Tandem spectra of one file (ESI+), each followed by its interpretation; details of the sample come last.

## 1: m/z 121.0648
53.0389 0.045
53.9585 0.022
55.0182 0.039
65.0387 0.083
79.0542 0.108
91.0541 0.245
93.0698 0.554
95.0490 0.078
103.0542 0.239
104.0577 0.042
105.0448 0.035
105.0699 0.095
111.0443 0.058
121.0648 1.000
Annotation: Ion formula C8H9O+; adduct and structure open. Class: Benzene and substituted derivatives. (p = 1.00). Observed at 9.0 min.
Peak assignments: 53.0389: C4H5+ loss of C4H4O; 55.0182: C3H3O+ loss of C5H6; 65.0387: C5H5+ loss of C3H4O; 79.0542: C6H7+ loss of C2H2O; 91.0541: C7H7+ loss of CH2O; 93.0698: C7H9+ loss of CO; 95.0490: C6H7O+ loss of C2H2; 103.0542: C8H7+ loss of H2O; 121.0648: precursor

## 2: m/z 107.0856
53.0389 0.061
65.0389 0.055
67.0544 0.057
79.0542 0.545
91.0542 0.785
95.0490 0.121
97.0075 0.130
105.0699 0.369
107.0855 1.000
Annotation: Ion formula C8H11+; adduct and structure open. (p = 1.00). Observed at 8.8 min.
Peak assignments: 53.0389: C4H5+ loss of C4H6; 65.0389: C5H5+ loss of C3H6; 67.0544: C5H7+ loss of C3H4; 79.0542: C6H7+ loss of C2H4; 91.0542: C7H7+ loss of CH4; 107.0855: precursor

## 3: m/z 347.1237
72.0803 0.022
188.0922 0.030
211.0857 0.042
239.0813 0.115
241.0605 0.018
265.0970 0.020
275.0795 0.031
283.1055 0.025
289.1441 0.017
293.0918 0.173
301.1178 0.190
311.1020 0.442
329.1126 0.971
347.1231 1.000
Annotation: Likely formula C17H18N2O6 ([M+H]+, ion C17H19N2O6+). Class: Harmala alkaloids. (p = 0.99). Observed at 8.9 min.
Peak assignments: 211.0857: C13H11N2O+; 239.0813: C14H11N2O2+; 293.0918: C17H13N2O3+ loss of 3 H2O; 301.1178: C16H17N2O4+ loss of CH2O2; 311.1020: C17H15N2O4+ loss of 2 H2O; 329.1126: C17H17N2O5+ loss of H2O; 347.1231: precursor
Ranked candidates for C17H18N2O6 [M+H]+: O=C(O)c1cc2c([nH]c3ccccc32)c(C(O)CC(O)C(O)CO)n1 (in silico), p=0.13; O=C(O)C(O)CC(O)C(O)C(O)c1nccc2c1[nH]c1ccccc12 (in silico), p=0.04; other, p=0.83

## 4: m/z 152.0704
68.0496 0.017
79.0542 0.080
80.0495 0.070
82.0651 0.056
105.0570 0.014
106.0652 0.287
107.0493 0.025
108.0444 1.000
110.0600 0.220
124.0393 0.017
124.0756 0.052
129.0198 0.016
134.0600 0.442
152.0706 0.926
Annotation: Ion formula C8H10NO2+; adduct and structure open. (p = 1.00). Observed at 8.9 min.
Peak assignments: 79.0542: C6H7+ loss of C2H3NO2; 80.0495: C5H6N+ loss of C3H4O2; 82.0651: C5H8N+ loss of C3H2O2; 106.0652: C7H8N+ loss of CH2O2; 108.0444: C6H6NO+ loss of C2H4O; 110.0600: C6H8NO+ loss of C2H2O; 124.0756: C7H10NO+ loss of CO; 134.0600: C8H8NO+ loss of H2O; 152.0706: precursor

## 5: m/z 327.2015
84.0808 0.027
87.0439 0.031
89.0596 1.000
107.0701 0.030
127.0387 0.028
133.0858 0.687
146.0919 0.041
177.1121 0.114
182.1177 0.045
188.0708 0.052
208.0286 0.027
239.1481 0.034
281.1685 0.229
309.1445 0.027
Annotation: heptaethylene glycol, OCCOCCOCCOCCOCCOCCOCCO; C14H30O8, [M+H]+. No standard was run. Class: Organooxygen compounds. (p = 0.94). Observed at 9.0 min.
Peak assignments: 89.0596: C4H9O2+ (piece *CCOCCO); 133.0858: C6H13O3+ (piece *CCOCCOCCO); 177.1121: C8H17O4+ (piece *CCOCCOCCOCCO)
Ranked candidates for C14H30O8 [M+H]+: heptaethylene glycol, OCCOCCOCCOCCOCCOCCOCCO, p=0.94; other, p=0.06

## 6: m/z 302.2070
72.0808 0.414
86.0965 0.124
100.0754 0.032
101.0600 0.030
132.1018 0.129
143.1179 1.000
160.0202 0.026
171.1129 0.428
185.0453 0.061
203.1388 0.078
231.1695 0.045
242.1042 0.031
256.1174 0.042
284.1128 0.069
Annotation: Likely formula C14H27N3O4 ([M+H]+, ion C14H28N3O4+). (p = 0.97). Observed at 9.0 min.
Peak assignments: 72.0808: C4H10N+; 86.0965: C5H12N+; 132.1018: C6H14NO2+; 143.1179: C7H15N2O+; 171.1129: C8H15N2O2+; 203.1388: C9H19N2O3+ loss of C5H9NO; 231.1695: C11H23N2O3+ loss of C3H5NO
Ranked candidates for C14H27N3O4 [M+H]+: Ala-Val-Ile, CCC(C)C(NC(=O)C(NC(=O)C(C)N)C(C)C)C(=O)O, p=0.17; Ala-Val-Leu, CC(C)CC(NC(=O)C(NC(=O)C(C)N)C(C)C)C(=O)O, p=0.12; other, p=0.71

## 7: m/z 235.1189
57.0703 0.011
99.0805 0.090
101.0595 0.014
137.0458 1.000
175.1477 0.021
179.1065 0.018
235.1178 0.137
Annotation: Best ion formula, uncertain: C11H15N4O2+. (p = 0.81). Observed at 8.9 min.
Peak assignments: 99.0805: C6H11O+; 137.0458: C5H5N4O+ loss of C6H10O; 235.1178: precursor

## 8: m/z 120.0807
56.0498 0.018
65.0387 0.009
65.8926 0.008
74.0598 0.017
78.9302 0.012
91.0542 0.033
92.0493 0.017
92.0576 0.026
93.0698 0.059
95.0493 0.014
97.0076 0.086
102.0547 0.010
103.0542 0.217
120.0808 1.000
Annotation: Ion formula C8H10N+; adduct and structure open. Class: Organonitrogen compounds. (p = 1.00). Observed at 8.9 min.
Peak assignments: 56.0498: C3H6N+ loss of C5H4; 65.0387: C5H5+ loss of C3H5N; 91.0542: C7H7+ loss of CH3N; 92.0493: C6H6N+ loss of C2H4; 93.0698: C7H9+ loss of HCN; 103.0542: C8H7+ loss of NH3; 120.0808: precursor

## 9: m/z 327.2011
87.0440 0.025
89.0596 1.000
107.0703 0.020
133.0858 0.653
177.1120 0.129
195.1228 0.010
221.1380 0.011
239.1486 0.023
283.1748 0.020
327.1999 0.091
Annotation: Ion formula C14H31O8+; adduct and structure open. Class: Organooxygen compounds. (p = 1.00). Observed at 8.8 min.
Peak assignments: 89.0596: C4H9O2+; 133.0858: C6H13O3+; 177.1120: C8H17O4+; 327.1999: precursor

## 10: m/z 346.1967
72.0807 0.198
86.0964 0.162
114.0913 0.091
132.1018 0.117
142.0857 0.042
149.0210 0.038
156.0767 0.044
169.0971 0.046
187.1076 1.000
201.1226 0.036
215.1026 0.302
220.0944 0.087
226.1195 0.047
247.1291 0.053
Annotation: Likely formula C15H27N3O6 ([M+H]+, ion C15H28N3O6+). Class: Polypeptides. (p = 0.96). Observed at 9.0 min.
Peak assignments: 72.0807: C4H10N+; 86.0964: C5H12N+; 114.0913: C6H12NO+; 132.1018: C6H14NO2+; 142.0857: C7H12NO2+; 156.0767: C6H10N3O2+; 169.0971: C8H13N2O2+; 187.1076: C8H15N2O3+; 215.1026: C9H15N2O4+; 247.1291: C10H19N2O5+ loss of C5H9NO
Ranked candidates for C15H27N3O6 [M+H]+: Val-Asp-Ile, CCC(C)C(NC(=O)C(CC(=O)O)NC(=O)C(N)C(C)C)C(=O)O, p=0.09; Val-Asp-Leu, CC(C)CC(NC(=O)C(CC(=O)O)NC(=O)C(N)C(C)C)C(=O)O, p=0.07; other, p=0.84

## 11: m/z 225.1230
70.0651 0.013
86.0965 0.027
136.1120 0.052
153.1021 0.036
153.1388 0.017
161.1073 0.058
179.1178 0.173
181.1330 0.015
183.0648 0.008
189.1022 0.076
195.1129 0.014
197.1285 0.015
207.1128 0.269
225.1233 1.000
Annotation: Ion formula C11H17N2O3+; adduct and structure open. (p = 0.99). Observed at 8.9 min.
Peak assignments: 70.0651: C4H8N+; 86.0965: C5H12N+; 136.1120: C9H14N+ loss of C2H3NO3; 153.1021: C8H13N2O+ loss of C3H4O2; 153.1388: C9H17N2+ loss of C2O3; 161.1073: C10H13N2+ loss of CH2O2 + H2O; 179.1178: C10H15N2O+ loss of CH2O2; 181.1330: C10H17N2O+ loss of CO2; 189.1022: C11H13N2O+ loss of 2 H2O; 195.1129: C10H15N2O2+ loss of CH2O; 197.1285: C10H17N2O2+ loss of CO; 207.1128: C11H15N2O2+ loss of H2O; 225.1233: precursor

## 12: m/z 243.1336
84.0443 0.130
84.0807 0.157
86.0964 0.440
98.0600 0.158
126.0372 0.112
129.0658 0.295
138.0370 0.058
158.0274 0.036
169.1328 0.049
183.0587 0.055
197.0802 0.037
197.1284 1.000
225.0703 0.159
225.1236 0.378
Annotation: Likely formula C11H18N2O4 ([M+H]+, ion C11H19N2O4+). Class: Carboxylic acids and derivatives. (p = 0.80). Observed at 8.9 min.
Peak assignments: 84.0443: C4H6NO+; 84.0807: C5H10N+; 86.0964: C5H12N+; 98.0600: C5H8NO+; 129.0658: C5H9N2O2+; 169.1328: C9H17N2O+ loss of C2H2O3; 197.1284: C10H17N2O2+ loss of CH2O2; 225.1236: C11H17N2O3+ loss of H2O
Ranked candidates for C11H18N2O4 [M+H]+: 3-(5-butan-2-yl-3,6-dioxopiperazin-2-yl)propanoic acid, CCC(C)C1NC(=O)C(CCC(=O)O)NC1=O, p=0.05; PyroglutamylIsoleucine, CCC(C)C(NC(=O)C1CCC(=O)N1)C(=O)O, p=0.05; Pyroglutamylleucine, CC(C)CC(NC(=O)C1CCC(=O)N1)C(=O)O, p=0.05; other, p=0.85

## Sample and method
Organism or sample type: Homo sapiens
Extract: wet
Method: LC-MS/MS positive, data-dependent MS2 setting IE1
Material: stool
Treatment: vegan diet
Study: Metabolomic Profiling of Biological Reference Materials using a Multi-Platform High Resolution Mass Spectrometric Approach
